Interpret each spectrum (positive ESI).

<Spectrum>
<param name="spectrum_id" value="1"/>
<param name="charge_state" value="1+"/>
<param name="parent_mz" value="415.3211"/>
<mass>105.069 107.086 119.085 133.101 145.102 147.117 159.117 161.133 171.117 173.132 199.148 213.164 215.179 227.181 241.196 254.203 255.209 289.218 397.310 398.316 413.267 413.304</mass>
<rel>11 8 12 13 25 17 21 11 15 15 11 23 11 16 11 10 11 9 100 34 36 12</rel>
<annotation>"C8H9+" "C8H11+" "C9H11+" "C10H13+" "C11H13+" "C11H15+" "C12H15+" "C12H17+" "C13H15+" "C13H17+" "C15H19+" "C16H21+" "C16H23+" "" "" "C19H26+•" "" "" "C27H41O2+ (loss of H2O)" "" "" ""</annotation>
</Spectrum>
[M+H-2H2O]+, C27H46O5, CC(CCCC(C)C1CCC2C3C(O)CC4CC(O)CCC4(C)C3CC(O)C12C)C(=O)O, trihydroxycholestanoic acid [level 2]. Compound class: Lipids and lipid-like molecules / Steroids and steroid derivatives. Observed at 6.1 min.

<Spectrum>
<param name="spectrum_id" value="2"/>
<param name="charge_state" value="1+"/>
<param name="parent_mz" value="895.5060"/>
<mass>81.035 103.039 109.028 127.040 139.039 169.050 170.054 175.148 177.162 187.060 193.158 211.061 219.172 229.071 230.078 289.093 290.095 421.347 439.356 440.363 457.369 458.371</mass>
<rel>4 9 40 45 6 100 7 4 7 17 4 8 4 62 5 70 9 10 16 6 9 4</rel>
<annotation>"" "C4H7O3+" "C6H5O2+" "C6H7O3+" "C7H7O3+" "C8H9O4+" "" "C13H19+" "" "C8H11O5+" "" "C10H11O5+" "" "C10H13O6+" "" "C12H17O8+" "" "C30H45O+" "" "" "C30H49O3+" ""</annotation>
</Spectrum>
The ion is C47H75O16+. Likely class: Prenol lipids. Observed at 6.2 min.

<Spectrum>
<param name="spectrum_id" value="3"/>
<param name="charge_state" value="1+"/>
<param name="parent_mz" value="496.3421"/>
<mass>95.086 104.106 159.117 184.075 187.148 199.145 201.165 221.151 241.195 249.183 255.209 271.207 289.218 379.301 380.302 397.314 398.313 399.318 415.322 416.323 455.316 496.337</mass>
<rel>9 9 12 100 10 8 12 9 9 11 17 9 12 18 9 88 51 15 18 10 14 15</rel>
<annotation>"C7H11+" "C5H14NO+" "C12H15+" "" "C14H19+" "" "" "" "C18H25+" "" "" "C19H27O+" "" "" "" "" "" "" "" "" "" "C24H51NO7P+ (precursor)"</annotation>
</Spectrum>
Lipid: LPC 16:0 (C24H50NO7P, [M+H]+). Observed at 6.5 min.

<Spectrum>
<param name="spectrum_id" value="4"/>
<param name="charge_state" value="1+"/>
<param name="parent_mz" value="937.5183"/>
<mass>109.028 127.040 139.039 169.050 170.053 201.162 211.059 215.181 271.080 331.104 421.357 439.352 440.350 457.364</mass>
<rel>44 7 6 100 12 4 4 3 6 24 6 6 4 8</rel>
<annotation>"C6H5O2+" "" "C7H7O3+" "C8H9O4+" "" "" "" "" "" "C14H19O9+" "" "" "" ""</annotation>
</Spectrum>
The ion is C49H77O17+. Likely class: Prenol lipids. Observed at 6.6 min.

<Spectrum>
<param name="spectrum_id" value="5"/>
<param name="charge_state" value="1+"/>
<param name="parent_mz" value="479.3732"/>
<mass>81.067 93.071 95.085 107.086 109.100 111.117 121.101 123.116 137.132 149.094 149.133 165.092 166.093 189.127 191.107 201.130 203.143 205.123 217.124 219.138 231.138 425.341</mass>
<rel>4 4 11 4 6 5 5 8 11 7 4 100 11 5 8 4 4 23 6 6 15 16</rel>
<annotation>"" "" "C7H11+" "C8H11+" "" "C8H15+" "C9H13+" "" "C10H17+" "" "C11H17+" "C10H13O2+" "" "C13H17O+" "C12H15O2+" "" "" "C13H17O2+" "" "C14H19O2+" "C15H19O2+" "C29H45O2+ (loss of 3 H2O)"</annotation>
</Spectrum>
C29H51O5+; most likely C29H50O5 as [M+H]+. No structure assigned. Likely class: Prenol lipids. Observed at 6.7 min.
Candidates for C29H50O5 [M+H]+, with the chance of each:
Cc1c(C)c2c(c(C)c1O)CCC(C)(CCCC(C)CCCC(C)(O)CCC(O)C(C)(C)O)O2 (29%)
Cc1c(C)c2c(c(C)c1O)CCC(C)(CCCC(CO)CCCC(CO)CCCC(C)CO)O2 (9%)
CCC(O)C(O)CCC(C)(O)CCCC(C)CCCC1(C)CCc2c(C)c(O)c(C)c(C)c2O1 (8%)
something else (54%)

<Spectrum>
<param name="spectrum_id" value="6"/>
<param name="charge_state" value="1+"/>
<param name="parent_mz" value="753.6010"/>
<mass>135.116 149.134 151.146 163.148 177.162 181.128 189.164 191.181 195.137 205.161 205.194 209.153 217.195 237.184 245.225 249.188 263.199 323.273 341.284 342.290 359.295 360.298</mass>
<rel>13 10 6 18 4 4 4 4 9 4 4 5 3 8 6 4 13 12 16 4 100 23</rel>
<annotation>"C10H15+" "" "" "C12H19+" "" "" "" "" "C12H19O2+" "" "" "" "" "C15H25O2+" "" "" "" "C24H35+" "C24H37O+" "" "C24H39O2+" ""</annotation>
</Spectrum>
The ion is C48H81O6+. Likely class: Steroids and steroid derivatives. Observed at 6.9 min.

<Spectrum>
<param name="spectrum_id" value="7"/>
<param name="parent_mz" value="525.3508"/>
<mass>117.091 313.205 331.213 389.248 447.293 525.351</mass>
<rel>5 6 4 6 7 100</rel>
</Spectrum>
Unassigned. Observed at 7.6 min.

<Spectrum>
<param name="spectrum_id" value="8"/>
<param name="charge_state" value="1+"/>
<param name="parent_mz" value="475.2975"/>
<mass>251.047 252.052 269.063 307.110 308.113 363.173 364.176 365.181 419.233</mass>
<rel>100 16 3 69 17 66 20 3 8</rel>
<annotation>"C12H12O4P+" "" "" "C16H20O4P+" "" "C20H28O4P+" "" "" ""</annotation>
</Spectrum>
C28H44O4P+; most likely C28H43O4P as [M+H]+. No structure assigned. Likely class: Organic phosphoric acids and derivatives. Observed at 8.2 min.
Candidates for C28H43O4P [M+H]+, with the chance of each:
bis(2,4-ditert-butylphenyl) hydrogen phosphate, CC(C)(C)c1ccc(OP(=O)(O)Oc2ccc(C(C)(C)C)cc2C(C)(C)C)c(C(C)(C)C)c1 (30%)
bis(2,6-ditert-butylphenyl) hydrogen phosphate, CC(C)(C)c1cccc(C(C)(C)C)c1OP(=O)(O)Oc1c(C(C)(C)C)cccc1C(C)(C)C (7%)
CC(C)(C)CC(C)(C)c1ccc(OP(=O)(O)Oc2ccc(C(C)(C)CC(C)(C)C)cc2)cc1 (4%)
bis(3,5-ditert-butylphenyl) hydrogen phosphate, CC(C)(C)c1cc(OP(=O)(O)Oc2cc(C(C)(C)C)cc(C(C)(C)C)c2)cc(C(C)(C)C)c1 (3%)
something else (56%)

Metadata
Organism: Acinonyx jubatus
Acquired on: maXis
Extract: 50% methanol
Treatment: diet transition phase 2
Method: C18 UHPLC, maXis Q-TOF, positive mode
Material: feces
Study: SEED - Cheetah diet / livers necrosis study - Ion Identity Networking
